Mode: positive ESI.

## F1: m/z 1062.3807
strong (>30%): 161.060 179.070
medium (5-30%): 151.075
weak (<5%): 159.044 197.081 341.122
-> Ion C50H64NO24+, likely [2M+NH4]+ of C25H30O12; structure open. Class: Prenol lipids. This ion alone may not settle the call. It comes off at 307 s.
Peak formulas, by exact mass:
341.122: C16H21O8+
197.081: C10H13O4+
179.070: C10H11O3+
161.060: C10H9O2+
159.044: C10H7O2+
151.075: C9H11O2+

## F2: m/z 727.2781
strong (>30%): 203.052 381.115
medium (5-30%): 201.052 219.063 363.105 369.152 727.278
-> Ion C32H48NaO17+, likely [M+Na]+ of C32H48O17; structure open. It comes off at 306 s.
Peak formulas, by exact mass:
727.278: precursor
381.115: C16H22NaO9+
369.152: C16H26NaO8+
363.105: C16H20NaO8+
219.063: C10H12NaO4+
203.052: C6H12NaO6+
201.052: C10H10NaO3+

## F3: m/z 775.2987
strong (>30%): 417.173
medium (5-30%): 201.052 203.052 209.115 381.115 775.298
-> No confident match or formula. It comes off at 299 s.

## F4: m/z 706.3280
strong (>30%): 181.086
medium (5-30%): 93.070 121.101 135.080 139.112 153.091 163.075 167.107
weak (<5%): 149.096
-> Ion C32H52NO16+, likely [M+NH4]+ of C32H48O16; structure open. It comes off at 302 s.
Peak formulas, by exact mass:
181.086: C10H13O3+
167.107: C10H15O2+
163.075: C10H11O2+
153.091: C9H13O2+
149.096: C10H13O+
139.112: C9H15O+
135.080: C9H11O+
121.101: C9H13+
93.070: C7H9+

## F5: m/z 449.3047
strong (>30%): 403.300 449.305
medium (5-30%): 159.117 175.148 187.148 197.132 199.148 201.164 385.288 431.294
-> Level 3: related to the [M+H]+ ion of Dysolenticin B, CC(C)=CC1C=C(C2CCC3(C)C4=CCC5C(C)(C)C(=O)CCC5(C)C4CCC23C)C(=O)O1, with -H2 (-2.0157 Da). So [M+H]+ of C30H40O3. Suggests two fewer hydrogens (one more ring or double bond). The scaffold is a hypothesis. It comes off at 303 s.
Peak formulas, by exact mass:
449.305: precursor
431.294: C30H39O2+ loss of H2O
403.300: C29H39O+ loss of CH2O2
385.288: C29H37+ loss of CH2O2 + H2O
201.164: C15H21+
199.148: C15H19+
197.132: C15H17+
187.148: C14H19+
175.148: C13H19+
159.117: C12H15+

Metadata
Sample origin: Rotheca myricoides
Instrument: Orbitrap Fusion
Sample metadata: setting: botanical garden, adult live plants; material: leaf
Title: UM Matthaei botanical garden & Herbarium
